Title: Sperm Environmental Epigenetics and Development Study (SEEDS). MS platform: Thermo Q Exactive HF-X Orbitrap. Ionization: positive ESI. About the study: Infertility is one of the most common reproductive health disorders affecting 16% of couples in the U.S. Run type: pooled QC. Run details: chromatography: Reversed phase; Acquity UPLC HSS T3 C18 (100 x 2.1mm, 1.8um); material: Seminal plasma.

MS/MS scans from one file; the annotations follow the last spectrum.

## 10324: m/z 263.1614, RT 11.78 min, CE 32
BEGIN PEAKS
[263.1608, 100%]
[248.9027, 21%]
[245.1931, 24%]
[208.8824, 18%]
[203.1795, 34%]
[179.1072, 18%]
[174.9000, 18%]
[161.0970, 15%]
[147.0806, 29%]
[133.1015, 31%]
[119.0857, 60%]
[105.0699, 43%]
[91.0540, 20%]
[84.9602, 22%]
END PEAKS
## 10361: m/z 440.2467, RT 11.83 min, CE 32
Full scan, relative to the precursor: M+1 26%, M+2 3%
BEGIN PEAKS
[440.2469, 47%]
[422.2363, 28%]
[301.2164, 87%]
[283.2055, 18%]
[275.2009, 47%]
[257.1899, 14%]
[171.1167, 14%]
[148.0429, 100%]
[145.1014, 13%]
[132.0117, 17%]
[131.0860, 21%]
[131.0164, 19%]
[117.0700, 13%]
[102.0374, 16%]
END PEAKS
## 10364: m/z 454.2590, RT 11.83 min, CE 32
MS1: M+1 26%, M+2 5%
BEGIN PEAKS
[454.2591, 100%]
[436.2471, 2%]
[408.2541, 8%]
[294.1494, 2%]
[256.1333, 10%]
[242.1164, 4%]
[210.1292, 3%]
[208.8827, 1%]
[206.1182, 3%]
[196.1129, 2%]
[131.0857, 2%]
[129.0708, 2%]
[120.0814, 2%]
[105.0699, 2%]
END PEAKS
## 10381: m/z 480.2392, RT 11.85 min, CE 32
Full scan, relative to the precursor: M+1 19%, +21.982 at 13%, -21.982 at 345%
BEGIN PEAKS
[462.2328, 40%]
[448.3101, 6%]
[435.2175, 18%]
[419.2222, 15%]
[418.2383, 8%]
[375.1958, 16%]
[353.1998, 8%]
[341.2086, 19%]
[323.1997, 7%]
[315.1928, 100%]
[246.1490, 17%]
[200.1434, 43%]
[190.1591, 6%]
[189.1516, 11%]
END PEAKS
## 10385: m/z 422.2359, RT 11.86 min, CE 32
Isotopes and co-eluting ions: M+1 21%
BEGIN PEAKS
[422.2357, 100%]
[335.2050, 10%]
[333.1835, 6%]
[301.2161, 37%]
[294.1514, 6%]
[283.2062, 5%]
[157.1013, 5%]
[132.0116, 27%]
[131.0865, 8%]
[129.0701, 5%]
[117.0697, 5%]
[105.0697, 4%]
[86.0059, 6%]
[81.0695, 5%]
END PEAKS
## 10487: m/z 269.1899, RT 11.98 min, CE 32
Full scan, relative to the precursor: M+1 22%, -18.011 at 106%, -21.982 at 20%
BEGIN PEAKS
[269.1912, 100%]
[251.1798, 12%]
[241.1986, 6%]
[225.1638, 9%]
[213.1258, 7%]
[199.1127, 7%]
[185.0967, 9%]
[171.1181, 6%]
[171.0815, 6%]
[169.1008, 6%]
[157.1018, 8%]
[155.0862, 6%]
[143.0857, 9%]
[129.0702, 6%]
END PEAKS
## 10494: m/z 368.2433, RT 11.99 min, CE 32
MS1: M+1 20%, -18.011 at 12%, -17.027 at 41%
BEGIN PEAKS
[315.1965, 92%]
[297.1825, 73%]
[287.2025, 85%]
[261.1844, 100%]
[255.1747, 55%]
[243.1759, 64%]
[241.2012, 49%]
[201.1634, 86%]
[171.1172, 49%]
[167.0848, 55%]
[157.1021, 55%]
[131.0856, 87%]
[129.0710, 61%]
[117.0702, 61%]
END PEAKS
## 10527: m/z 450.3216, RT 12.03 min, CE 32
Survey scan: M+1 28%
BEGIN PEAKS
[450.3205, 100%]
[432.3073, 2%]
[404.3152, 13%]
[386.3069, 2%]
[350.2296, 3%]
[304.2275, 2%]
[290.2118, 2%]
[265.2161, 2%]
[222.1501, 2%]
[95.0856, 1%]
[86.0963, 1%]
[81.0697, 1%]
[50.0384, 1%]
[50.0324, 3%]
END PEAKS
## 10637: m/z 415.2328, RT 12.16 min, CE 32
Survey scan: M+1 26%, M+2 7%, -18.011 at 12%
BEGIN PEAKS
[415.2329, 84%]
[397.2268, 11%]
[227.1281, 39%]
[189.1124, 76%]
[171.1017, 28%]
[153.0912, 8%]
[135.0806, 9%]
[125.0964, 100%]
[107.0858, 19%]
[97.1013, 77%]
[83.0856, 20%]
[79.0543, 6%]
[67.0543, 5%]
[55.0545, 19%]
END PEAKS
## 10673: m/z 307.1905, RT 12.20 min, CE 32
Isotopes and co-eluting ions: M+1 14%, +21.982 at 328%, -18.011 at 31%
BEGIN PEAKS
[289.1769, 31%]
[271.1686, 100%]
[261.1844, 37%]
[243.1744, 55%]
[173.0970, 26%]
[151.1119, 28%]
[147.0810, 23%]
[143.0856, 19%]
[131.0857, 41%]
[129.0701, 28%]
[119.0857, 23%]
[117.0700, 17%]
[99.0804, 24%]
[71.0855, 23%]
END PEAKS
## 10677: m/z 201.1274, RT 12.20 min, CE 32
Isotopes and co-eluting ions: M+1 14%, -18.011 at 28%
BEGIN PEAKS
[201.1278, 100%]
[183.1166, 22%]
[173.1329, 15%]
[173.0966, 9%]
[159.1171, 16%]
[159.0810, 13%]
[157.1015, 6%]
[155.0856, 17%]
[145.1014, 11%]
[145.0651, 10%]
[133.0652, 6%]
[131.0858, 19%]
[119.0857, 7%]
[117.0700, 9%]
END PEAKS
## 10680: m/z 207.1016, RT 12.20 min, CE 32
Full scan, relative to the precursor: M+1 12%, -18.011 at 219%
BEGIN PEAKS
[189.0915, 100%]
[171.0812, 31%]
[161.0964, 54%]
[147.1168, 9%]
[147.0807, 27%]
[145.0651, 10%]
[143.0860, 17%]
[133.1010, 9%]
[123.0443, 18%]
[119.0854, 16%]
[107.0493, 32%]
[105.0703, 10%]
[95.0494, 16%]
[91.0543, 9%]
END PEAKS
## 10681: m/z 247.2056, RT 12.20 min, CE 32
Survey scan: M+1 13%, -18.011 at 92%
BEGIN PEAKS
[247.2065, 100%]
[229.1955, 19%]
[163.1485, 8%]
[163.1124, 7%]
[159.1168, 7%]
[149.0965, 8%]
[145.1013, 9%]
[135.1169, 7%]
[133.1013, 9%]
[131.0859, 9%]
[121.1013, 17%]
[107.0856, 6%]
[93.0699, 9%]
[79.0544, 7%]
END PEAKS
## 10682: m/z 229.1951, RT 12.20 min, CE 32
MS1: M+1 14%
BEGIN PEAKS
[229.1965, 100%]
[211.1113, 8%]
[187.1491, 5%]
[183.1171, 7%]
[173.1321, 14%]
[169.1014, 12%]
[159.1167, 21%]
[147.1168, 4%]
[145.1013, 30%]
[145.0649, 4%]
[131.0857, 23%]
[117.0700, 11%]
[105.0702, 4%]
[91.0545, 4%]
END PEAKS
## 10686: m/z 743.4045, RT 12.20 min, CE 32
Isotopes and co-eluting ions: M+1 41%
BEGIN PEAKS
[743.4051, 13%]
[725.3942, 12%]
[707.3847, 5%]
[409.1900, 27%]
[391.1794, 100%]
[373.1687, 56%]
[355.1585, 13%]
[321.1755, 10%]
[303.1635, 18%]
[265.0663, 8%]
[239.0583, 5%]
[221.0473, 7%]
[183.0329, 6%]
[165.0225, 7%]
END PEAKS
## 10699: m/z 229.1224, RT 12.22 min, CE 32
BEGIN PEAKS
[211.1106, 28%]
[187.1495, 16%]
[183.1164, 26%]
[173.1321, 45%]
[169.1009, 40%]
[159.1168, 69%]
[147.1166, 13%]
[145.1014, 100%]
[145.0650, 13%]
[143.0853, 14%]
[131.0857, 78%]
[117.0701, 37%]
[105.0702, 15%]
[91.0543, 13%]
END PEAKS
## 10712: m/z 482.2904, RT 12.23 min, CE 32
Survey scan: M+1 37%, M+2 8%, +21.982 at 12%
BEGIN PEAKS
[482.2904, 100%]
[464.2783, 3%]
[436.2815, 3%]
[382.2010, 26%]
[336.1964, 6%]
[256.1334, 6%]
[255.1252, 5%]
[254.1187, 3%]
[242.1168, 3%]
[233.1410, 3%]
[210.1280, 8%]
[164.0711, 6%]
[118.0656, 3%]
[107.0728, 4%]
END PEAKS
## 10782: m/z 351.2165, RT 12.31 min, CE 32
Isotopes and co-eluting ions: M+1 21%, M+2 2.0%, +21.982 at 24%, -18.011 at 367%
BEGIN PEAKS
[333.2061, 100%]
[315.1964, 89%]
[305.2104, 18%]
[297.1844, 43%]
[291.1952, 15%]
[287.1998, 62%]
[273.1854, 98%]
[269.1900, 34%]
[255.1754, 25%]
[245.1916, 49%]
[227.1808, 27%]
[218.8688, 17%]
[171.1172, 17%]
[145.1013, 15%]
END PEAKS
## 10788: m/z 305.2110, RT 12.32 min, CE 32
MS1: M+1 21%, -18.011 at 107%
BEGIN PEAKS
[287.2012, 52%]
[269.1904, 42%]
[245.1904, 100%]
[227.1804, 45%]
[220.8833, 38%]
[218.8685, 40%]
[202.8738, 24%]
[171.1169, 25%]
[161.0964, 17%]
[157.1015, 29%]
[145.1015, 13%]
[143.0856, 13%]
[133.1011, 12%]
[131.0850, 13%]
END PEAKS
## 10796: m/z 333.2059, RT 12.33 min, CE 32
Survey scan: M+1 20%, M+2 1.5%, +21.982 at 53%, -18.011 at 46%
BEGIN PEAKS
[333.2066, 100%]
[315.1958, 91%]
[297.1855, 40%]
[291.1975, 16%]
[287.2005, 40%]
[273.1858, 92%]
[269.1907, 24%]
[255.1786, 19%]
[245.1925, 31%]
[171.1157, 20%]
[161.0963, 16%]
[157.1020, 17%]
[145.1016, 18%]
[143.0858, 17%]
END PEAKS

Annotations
10324 (263.1614): Composition C14H24NaO3+; not identified further. This ion alone may not settle the call.
Peak formulas, by exact mass: m/z 91.0540 C7H7+; m/z 105.0699 C8H9+; m/z 119.0857 C9H11+; m/z 133.1015 C10H13+; m/z 161.0970 C11H13O+; m/z 179.1072 C11H15O2+ loss of C3H9NaO; m/z 263.1608 C14H24NaO3+ precursor
10361 (440.2467): Composition C23H38NO5S+; not identified further.
Peak formulas, by exact mass: m/z 102.0374 C4H8NS+; m/z 117.0700 C9H9+; m/z 131.0164 C5H7O2S+; m/z 131.0860 C10H11+; m/z 132.0117 C4H6NO2S+; m/z 145.1014 C11H13+; m/z 148.0429 C5H10NO2S+; m/z 171.1167 C13H15+; m/z 257.1899 C18H25O+; m/z 275.2009 C18H27O2+; m/z 283.2055 C20H27O+; m/z 301.2164 C20H29O2+; m/z 422.2363 C23H36NO4S+ loss of H2O; m/z 440.2469 C23H38NO5S+ precursor
10364 (454.2590): Composition C27H36NO5+; not identified further.
Peak formulas, by exact mass: m/z 105.0699 C8H9+; m/z 120.0814 C8H10N+; m/z 129.0708 C10H9+; m/z 131.0857 C10H11+; m/z 196.1129 C14H14N+; m/z 206.1182 C12H16NO2+; m/z 256.1333 C16H18NO2+; m/z 294.1494 C19H20NO2+; m/z 408.2541 C26H34NO3+ loss of CH2O2; m/z 436.2471 C27H34NO4+ loss of H2O; m/z 454.2591 C27H36NO5+ precursor
10381 (480.2392): Ion C23H39NNaO6S+, likely [M+Na]+ of C23H39NO6S; structure open.
Peak formulas, by exact mass: m/z 189.1516 C13H19N+•; m/z 190.1591 C13H20N+; m/z 200.1434 C14H18N+; m/z 246.1490 C15H20NO2+; m/z 315.1928 C18H28NaO3+; m/z 341.2086 C20H30NaO3+; m/z 353.1998 C16H33O6S+; m/z 375.1958 C20H32NaO3S+; m/z 418.2383 C22H37NNaO3S+ loss of CH2O3; m/z 419.2222 C22H36NaO4S+ loss of CH3NO2; m/z 435.2175 C22H36NaO5S+ loss of CH3NO
10385 (422.2359): Ion formula probably C23H36NO4S+.
Peak formulas, by exact mass: m/z 81.0695 C6H9+; m/z 86.0059 C3H4NS+; m/z 105.0697 C8H9+; m/z 117.0697 C9H9+; m/z 129.0701 C10H9+; m/z 131.0865 C10H11+; m/z 132.0116 C4H6NO2S+; m/z 157.1013 C12H13+; m/z 283.2062 C20H27O+; m/z 294.1514 C16H24NO2S+; m/z 301.2161 C20H29O2+; m/z 335.2050 C20H31O2S+ loss of C3H5NO2; m/z 422.2357 C23H36NO4S+ precursor
10487 (269.1899): Composition C19H25O+; not identified further.
Peak formulas, by exact mass: m/z 129.0702 C10H9+; m/z 143.0857 C11H11+; m/z 155.0862 C12H11+; m/z 157.1018 C12H13+; m/z 169.1008 C13H13+; m/z 171.0815 C12H11O+ loss of C7H14; m/z 185.0967 C13H13O+ loss of C6H12; m/z 199.1127 C14H15O+ loss of C5H10; m/z 225.1638 C17H21+ loss of C2H4O; m/z 251.1798 C19H23+ loss of H2O; m/z 269.1912 C19H25O+ precursor
10494 (368.2433): Composition C20H34NO5+; not identified further.
Peak formulas, by exact mass: m/z 117.0702 C9H9+; m/z 129.0710 C10H9+; m/z 131.0856 C10H11+; m/z 157.1021 C12H13+; m/z 167.0848 C13H11+; m/z 171.1172 C13H15+; m/z 201.1634 C15H21+; m/z 255.1747 C18H23O+; m/z 261.1844 C17H25O2+; m/z 315.1965 C20H27O3+ loss of 2 H2O + NH3
10527 (450.3216): Composition C26H44NO5+; not identified further.
Peak formulas, by exact mass: m/z 81.0697 C6H9+; m/z 86.0963 C5H12N+; m/z 95.0856 C7H11+; m/z 265.2161 C17H29O2+; m/z 290.2118 C18H28NO2+; m/z 304.2275 C19H30NO2+; m/z 386.3069 C25H40NO2+ loss of CH2O2 + H2O; m/z 404.3152 C25H42NO3+ loss of CH2O2; m/z 450.3205 C26H44NO5+ precursor
10637 (415.2328): Composition C21H35O8+; not identified further.
Peak formulas, by exact mass: m/z 55.0545 C4H7+; m/z 67.0543 C5H7+; m/z 79.0543 C6H7+; m/z 83.0856 C6H11+; m/z 97.1013 C7H13+; m/z 107.0858 C8H11+; m/z 125.0964 C8H13O+; m/z 135.0806 C9H11O+; m/z 153.0912 C9H13O2+; m/z 171.1017 C9H15O3+; m/z 189.1124 C9H17O4+; m/z 227.1281 C12H19O4+; m/z 415.2329 C21H35O8+ precursor
10673 (307.1905): Composition C18H27O4+; not identified further.
Peak formulas, by exact mass: m/z 71.0855 C5H11+; m/z 99.0804 C6H11O+; m/z 117.0700 C9H9+; m/z 119.0857 C9H11+; m/z 129.0701 C10H9+; m/z 131.0857 C10H11+; m/z 143.0856 C11H11+; m/z 147.0810 C10H11O+; m/z 151.1119 C10H15O+; m/z 173.0970 C12H13O+; m/z 243.1744 C17H23O+ loss of CH2O2 + H2O; m/z 261.1844 C17H25O2+ loss of CH2O2; m/z 271.1686 C18H23O2+ loss of 2 H2O
10677 (201.1274): Composition C14H17O+; not identified further. May be an in-source fragment.
Peak formulas, by exact mass: m/z 117.0700 C9H9+ loss of C5H8O; m/z 119.0857 C9H11+ loss of C5H6O; m/z 131.0858 C10H11+ loss of C4H6O; m/z 133.0652 C9H9O+ loss of C5H8; m/z 145.0651 C10H9O+ loss of C4H8; m/z 145.1014 C11H13+ loss of C3H4O; m/z 155.0856 C12H11+ loss of C2H6O; m/z 157.1015 C12H13+ loss of C2H4O; m/z 159.0810 C11H11O+ loss of C3H6; m/z 159.1171 C12H15+ loss of C2H2O; m/z 173.0966 C12H13O+ loss of C2H4; m/z 173.1329 C13H17+ loss of CO; m/z 183.1166 C14H15+ loss of H2O; m/z 201.1278 C14H17O+ precursor
10680 (207.1016): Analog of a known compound (CC1C(=O)OC2C3=C(CO)C(=O)C=CC3(C)CCC12); mass difference -56.0262, -C3H4O. That gives C12H14O3 ([M+H]+). The scaffold is a hypothesis.
Peak formulas, by exact mass: m/z 91.0543 C7H7+; m/z 95.0494 C6H7O+; m/z 105.0703 C8H9+; m/z 107.0493 C7H7O+; m/z 119.0854 C9H11+ loss of C3H4O3; m/z 133.1010 C10H13+ loss of C2H2O3; m/z 143.0860 C11H11+ loss of CH2O2 + H2O; m/z 145.0651 C10H9O+ loss of C2H6O2; m/z 147.0807 C10H11O+ loss of C2H4O2; m/z 161.0964 C11H13O+ loss of CH2O2; m/z 171.0812 C12H11O+ loss of 2 H2O; m/z 189.0915 C12H13O2+ loss of H2O
10681 (247.2056): Composition C17H27O+; not identified further.
Peak formulas, by exact mass: m/z 79.0544 C6H7+; m/z 93.0699 C7H9+; m/z 107.0856 C8H11+; m/z 121.1013 C9H13+; m/z 131.0859 C10H11+; m/z 133.1013 C10H13+; m/z 135.1169 C10H15+; m/z 145.1013 C11H13+; m/z 149.0965 C10H13O+ loss of C7H14; m/z 159.1168 C12H15+ loss of C5H12O; m/z 163.1124 C11H15O+ loss of C6H12; m/z 163.1485 C12H19+ loss of C5H8O; m/z 229.1955 C17H25+ loss of H2O; m/z 247.2065 C17H27O+ precursor
10682 (229.1951): Composition C17H25+; not identified further.
Peak formulas, by exact mass: m/z 91.0545 C7H7+; m/z 105.0702 C8H9+; m/z 117.0700 C9H9+; m/z 131.0857 C10H11+ loss of C7H14; m/z 145.1013 C11H13+ loss of C6H12; m/z 147.1168 C11H15+ loss of C6H10; m/z 159.1167 C12H15+ loss of C5H10; m/z 173.1321 C13H17+ loss of C4H8; m/z 187.1491 C14H19+ loss of C3H6; m/z 229.1965 C17H25+ precursor
10686 (743.4045): Best formula C45H53F3N2O4 as [M+H]+; not identified further.
Peak formulas, by exact mass: m/z 321.1755 C21H22FN2+; m/z 391.1794 C27H23N2O+; m/z 707.3847 C45H50F3N2O2+ loss of 2 H2O; m/z 725.3942 C45H52F3N2O3+ loss of H2O; m/z 743.4051 C45H54F3N2O4+ precursor
10699 (229.1224): Composition C15H17O2+; not identified further.
Peak formulas, by exact mass: m/z 91.0543 C7H7+; m/z 105.0702 C8H9+; m/z 117.0701 C9H9+; m/z 131.0857 C10H11+ loss of C5H6O2; m/z 143.0853 C11H11+ loss of C4H6O2; m/z 145.0650 C10H9O+ loss of C5H8O; m/z 145.1014 C11H13+ loss of C4H4O2; m/z 147.1166 C11H15+ loss of C4H2O2; m/z 159.1168 C12H15+ loss of C3H2O2; m/z 169.1009 C13H13+ loss of C2H4O2; m/z 173.1321 C13H17+ loss of C2O2; m/z 183.1164 C14H15+ loss of CH2O2
10712 (482.2904): Composition C29H40NO5+; not identified further.
Peak formulas, by exact mass: m/z 107.0728 C7H9N+•; m/z 118.0656 C8H8N+; m/z 164.0711 C9H10NO2+; m/z 210.1280 C15H16N+; m/z 233.1410 C14H19NO2+•; m/z 254.1187 C16H16NO2+; m/z 255.1252 C16H17NO2+•; m/z 256.1334 C16H18NO2+; m/z 336.1964 C22H26NO2+; m/z 382.2010 C23H28NO4+; m/z 464.2783 C29H38NO4+ loss of H2O; m/z 482.2904 C29H40NO5+ precursor
10782 (351.2165): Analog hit: Prostaglandin E2 | CCCCCC(O)C=CC1C(O)CC(=O)C1CC=CCCCC(=O)O | [M+H-H2O]+ | delta +15.9949 | +O. That gives C20H31O5+. The formula is firmer than the structure.
Peak formulas, by exact mass: m/z 145.1013 C11H13+; m/z 171.1172 C13H15+; m/z 255.1754 C18H23O+ loss of C2H8O4; m/z 269.1900 C19H25O+ loss of CH6O4; m/z 273.1854 C18H25O2+ loss of C2H6O3; m/z 287.1998 C19H27O2+ loss of CH2O2 + H2O; m/z 291.1952 C18H27O3+ loss of C2H4O2; m/z 297.1844 C20H25O2+ loss of 3 H2O; m/z 305.2104 C19H29O3+ loss of CH2O2; m/z 315.1964 C20H27O3+ loss of 2 H2O; m/z 333.2061 C20H29O4+ loss of H2O
10788 (305.2110): Composition C19H29O3+; not identified further.
Peak formulas, by exact mass: m/z 131.0850 C10H11+; m/z 133.1011 C10H13+; m/z 143.0856 C11H11+; m/z 145.1015 C11H13+; m/z 157.1015 C12H13+; m/z 161.0964 C11H13O+; m/z 171.1169 C13H15+; m/z 227.1804 C17H23+ loss of C2H6O3; m/z 245.1904 C17H25O+ loss of C2H4O2; m/z 269.1904 C19H25O+ loss of 2 H2O; m/z 287.2012 C19H27O2+ loss of H2O
10796 (333.2059): Composition C20H29O4+; not identified further. May be an in-source fragment of 10782.
Peak formulas, by exact mass: m/z 143.0858 C11H11+; m/z 145.1016 C11H13+; m/z 157.1020 C12H13+; m/z 161.0963 C11H13O+; m/z 269.1907 C19H25O+ loss of CH2O2 + H2O; m/z 273.1858 C18H25O2+ loss of C2H4O2; m/z 287.2005 C19H27O2+ loss of CH2O2; m/z 297.1855 C20H25O2+ loss of 2 H2O; m/z 315.1958 C20H27O3+ loss of H2O; m/z 333.2066 C20H29O4+ precursor
